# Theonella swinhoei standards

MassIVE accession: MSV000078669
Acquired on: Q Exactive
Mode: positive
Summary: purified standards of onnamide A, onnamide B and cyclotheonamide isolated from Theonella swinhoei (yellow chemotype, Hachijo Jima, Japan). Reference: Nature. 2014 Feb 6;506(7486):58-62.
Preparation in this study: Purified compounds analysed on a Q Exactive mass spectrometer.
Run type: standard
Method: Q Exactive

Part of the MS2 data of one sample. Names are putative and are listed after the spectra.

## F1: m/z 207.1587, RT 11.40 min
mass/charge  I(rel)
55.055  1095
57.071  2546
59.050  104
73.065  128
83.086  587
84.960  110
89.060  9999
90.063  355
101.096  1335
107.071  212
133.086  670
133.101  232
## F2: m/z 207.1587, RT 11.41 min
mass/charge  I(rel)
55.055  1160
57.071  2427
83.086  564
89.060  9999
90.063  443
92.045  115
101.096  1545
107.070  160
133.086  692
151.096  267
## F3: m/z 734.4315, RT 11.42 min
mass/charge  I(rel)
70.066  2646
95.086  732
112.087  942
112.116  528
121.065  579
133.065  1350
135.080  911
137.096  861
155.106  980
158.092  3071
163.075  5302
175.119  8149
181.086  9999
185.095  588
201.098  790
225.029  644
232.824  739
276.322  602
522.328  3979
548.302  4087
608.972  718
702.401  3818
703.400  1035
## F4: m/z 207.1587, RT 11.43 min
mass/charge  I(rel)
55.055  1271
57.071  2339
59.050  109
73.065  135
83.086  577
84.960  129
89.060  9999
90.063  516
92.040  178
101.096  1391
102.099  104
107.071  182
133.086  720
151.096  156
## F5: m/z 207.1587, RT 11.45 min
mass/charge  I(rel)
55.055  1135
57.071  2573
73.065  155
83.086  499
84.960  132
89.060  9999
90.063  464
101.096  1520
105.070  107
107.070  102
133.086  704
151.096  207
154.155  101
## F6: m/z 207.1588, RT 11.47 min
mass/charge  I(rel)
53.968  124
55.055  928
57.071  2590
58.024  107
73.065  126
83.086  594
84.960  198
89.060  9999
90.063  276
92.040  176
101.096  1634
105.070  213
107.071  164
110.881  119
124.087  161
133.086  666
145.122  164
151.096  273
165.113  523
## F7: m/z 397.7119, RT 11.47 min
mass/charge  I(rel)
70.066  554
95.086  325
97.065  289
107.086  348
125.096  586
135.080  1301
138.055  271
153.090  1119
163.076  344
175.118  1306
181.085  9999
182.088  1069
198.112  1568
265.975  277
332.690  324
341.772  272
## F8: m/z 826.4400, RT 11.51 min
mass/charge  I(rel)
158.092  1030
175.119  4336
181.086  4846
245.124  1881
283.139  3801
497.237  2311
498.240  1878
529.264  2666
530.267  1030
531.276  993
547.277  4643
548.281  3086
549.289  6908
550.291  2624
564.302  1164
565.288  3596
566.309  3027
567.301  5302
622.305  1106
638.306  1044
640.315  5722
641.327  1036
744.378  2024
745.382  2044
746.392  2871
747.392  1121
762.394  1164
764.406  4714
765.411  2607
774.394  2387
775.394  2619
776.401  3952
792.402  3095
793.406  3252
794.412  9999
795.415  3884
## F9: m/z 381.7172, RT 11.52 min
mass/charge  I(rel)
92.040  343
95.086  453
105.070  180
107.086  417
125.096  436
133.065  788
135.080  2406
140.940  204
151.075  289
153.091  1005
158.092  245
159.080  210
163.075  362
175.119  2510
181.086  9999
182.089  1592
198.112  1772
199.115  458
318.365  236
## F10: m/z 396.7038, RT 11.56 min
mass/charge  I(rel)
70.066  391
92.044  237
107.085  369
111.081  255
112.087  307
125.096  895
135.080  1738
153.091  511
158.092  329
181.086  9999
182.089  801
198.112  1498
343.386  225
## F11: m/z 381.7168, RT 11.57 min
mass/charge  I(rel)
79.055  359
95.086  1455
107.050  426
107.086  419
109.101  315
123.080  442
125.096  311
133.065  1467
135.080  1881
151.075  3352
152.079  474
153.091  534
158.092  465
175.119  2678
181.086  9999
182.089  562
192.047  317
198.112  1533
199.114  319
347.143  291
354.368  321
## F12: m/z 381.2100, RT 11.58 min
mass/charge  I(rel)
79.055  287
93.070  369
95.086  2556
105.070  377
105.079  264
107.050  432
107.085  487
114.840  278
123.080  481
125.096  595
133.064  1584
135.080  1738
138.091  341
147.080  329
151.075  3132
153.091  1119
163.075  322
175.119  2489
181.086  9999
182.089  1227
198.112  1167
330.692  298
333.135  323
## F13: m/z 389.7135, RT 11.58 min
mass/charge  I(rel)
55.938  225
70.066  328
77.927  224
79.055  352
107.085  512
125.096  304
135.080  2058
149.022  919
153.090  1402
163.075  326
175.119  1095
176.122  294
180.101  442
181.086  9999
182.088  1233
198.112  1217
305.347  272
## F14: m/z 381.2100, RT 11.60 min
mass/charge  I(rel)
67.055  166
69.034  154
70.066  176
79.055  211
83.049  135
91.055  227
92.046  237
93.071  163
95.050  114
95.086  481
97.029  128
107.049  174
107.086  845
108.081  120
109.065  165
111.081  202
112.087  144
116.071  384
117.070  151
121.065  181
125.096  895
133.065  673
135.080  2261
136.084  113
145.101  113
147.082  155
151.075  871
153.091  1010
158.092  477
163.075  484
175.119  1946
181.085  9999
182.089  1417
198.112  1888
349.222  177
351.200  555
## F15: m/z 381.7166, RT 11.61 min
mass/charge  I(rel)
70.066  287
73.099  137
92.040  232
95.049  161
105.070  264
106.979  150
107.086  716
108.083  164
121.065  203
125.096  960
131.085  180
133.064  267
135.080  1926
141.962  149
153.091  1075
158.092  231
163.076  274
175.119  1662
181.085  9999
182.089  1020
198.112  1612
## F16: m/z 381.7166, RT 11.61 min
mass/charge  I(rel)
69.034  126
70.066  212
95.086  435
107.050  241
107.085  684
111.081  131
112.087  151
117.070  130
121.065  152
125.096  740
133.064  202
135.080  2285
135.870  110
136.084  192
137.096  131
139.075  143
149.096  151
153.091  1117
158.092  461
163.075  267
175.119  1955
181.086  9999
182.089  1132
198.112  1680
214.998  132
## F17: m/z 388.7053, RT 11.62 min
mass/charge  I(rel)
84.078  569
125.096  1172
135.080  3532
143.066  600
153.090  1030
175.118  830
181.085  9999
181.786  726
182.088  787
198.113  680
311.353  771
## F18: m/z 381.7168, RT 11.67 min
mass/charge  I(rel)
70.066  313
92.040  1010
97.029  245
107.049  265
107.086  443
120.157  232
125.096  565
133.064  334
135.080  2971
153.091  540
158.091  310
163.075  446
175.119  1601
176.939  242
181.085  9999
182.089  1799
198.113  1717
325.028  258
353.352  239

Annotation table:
F1 (207.1587): Triethylene glycol monobutyl ether, CCCCOCCOCCOCCO; C10H22O4, [M+H]+. No standard was run.
Peak formulas, by exact mass: 133.086: C6H13O3+ (piece *CCOCCOCCO) | 101.096: C6H13O+ (piece *CCOCCCC) | 89.060: C4H9O2+ (piece *CCOCCO) | 83.086: C6H11+ (loss of C4H12O4) | 57.071: C4H9+ (piece *CCCC) | 55.055: C4H7+ (loss of C6H16O4)
Candidates for C10H22O4 [M+H]+, with the chance of each: Triethylene glycol monobutyl ether, CCCCOCCOCCOCCO 0.91 | something else 0.09
F2 (207.1587): Triethylene glycol monobutyl ether, CCCCOCCOCCOCCO; C10H22O4, [M+H]+. No standard was run. Confidence 0.92.
Peak formulas, by exact mass: 133.086: C6H13O3+ (piece *CCOCCOCCO) | 101.096: C6H13O+ (piece *CCOCCCC) | 89.060: C4H9O2+ (piece *CCOCCO) | 83.086: C6H11+ (loss of C4H12O4) | 57.071: C4H9+ (piece *CCCC) | 55.055: C4H7+ (loss of C6H16O4)
Candidates for C10H22O4 [M+H]+, with the chance of each: Triethylene glycol monobutyl ether, CCCCOCCOCCOCCO 0.92 | something else 0.08
F3 (734.4315): Ion C37H60N5O10+, likely [M+H]+ of C37H59N5O10; structure open. Confidence 0.96.
Peak formulas, by exact mass: 548.302: C30H44O9+• | 181.086: C10H13O3+ | 175.119: C6H15N4O2+ | 163.075: C10H11O2+ | 137.096: C9H13O+ | 135.080: C9H11O+ | 133.065: C9H9O+ | 121.065: C8H9O+ | 112.087: C5H10N3+ | 95.086: C7H11+ | 70.066: C4H8N+
Candidates for C37H59N5O10 [M+H]+, with the chance of each: onnamide E, C=C1CC(OC)(C(O)C(=O)NCC2CC(O)C(C)(C)C(CC(=O)CCCC=CC=CC=CC(=O)NC(CCCNC(=N)N)C(=O)O)O2)OC(C)C1C 0.49 | something else 0.51
F4 (207.1587): Triethylene glycol monobutyl ether, CCCCOCCOCCOCCO; C10H22O4, [M+H]+. No standard was run.
Peak formulas, by exact mass: 133.086: C6H13O3+ (piece *CCOCCOCCO) | 101.096: C6H13O+ (piece *CCOCCCC) | 89.060: C4H9O2+ (piece *CCOCCO) | 83.086: C6H11+ (loss of C4H12O4) | 57.071: C4H9+ (piece *CCCC) | 55.055: C4H7+ (loss of C6H16O4)
Candidates for C10H22O4 [M+H]+, with the chance of each: Triethylene glycol monobutyl ether, CCCCOCCOCCOCCO 0.91 | something else 0.09
F5 (207.1587): Triethylene glycol monobutyl ether, CCCCOCCOCCOCCO; C10H22O4, [M+H]+. No standard was run. Class: Organooxygen compounds.
Peak formulas, by exact mass: 133.086: C6H13O3+ (piece *CCOCCOCCO) | 101.096: C6H13O+ (piece *CCOCCCC) | 89.060: C4H9O2+ (piece *CCOCCO) | 83.086: C6H11+ (loss of C4H12O4) | 57.071: C4H9+ (piece *CCCC) | 55.055: C4H7+ (loss of C6H16O4)
Candidates for C10H22O4 [M+H]+, with the chance of each: Triethylene glycol monobutyl ether, CCCCOCCOCCOCCO 0.92 | something else 0.08
F6 (207.1588): Triethylene glycol monobutyl ether, CCCCOCCOCCOCCO; C10H22O4, [M+H]+. No standard was run. Class: Organooxygen compounds.
Peak formulas, by exact mass: 165.113: C7H17O4+ (loss of C3H6) | 133.086: C6H13O3+ (piece *CCOCCOCCO) | 101.096: C6H13O+ (piece *CCOCCCC) | 89.060: C4H9O2+ (piece *CCOCCO) | 83.086: C6H11+ (loss of C4H12O4) | 57.071: C4H9+ (piece *CCCC) | 55.055: C4H7+ (loss of C6H16O4)
Candidates for C10H22O4 [M+H]+, with the chance of each: Triethylene glycol monobutyl ether, CCCCOCCOCCOCCO 0.91 | something else 0.09
F7 (397.7119): Unknown.
F8 (826.4400): No annotation.
F9 (381.7172): Unknown.
F10 (396.7038): Not annotated.
F11 (381.7168): Unassigned.
F12 (381.2100): No annotation.
F13 (389.7135): No confident match or formula.
F14 (381.2100): Unassigned.
F15 (381.7166): No confident match or formula.
F16 (381.7166): No annotation.
F17 (388.7053): Not annotated.
F18 (381.7168): Unassigned.
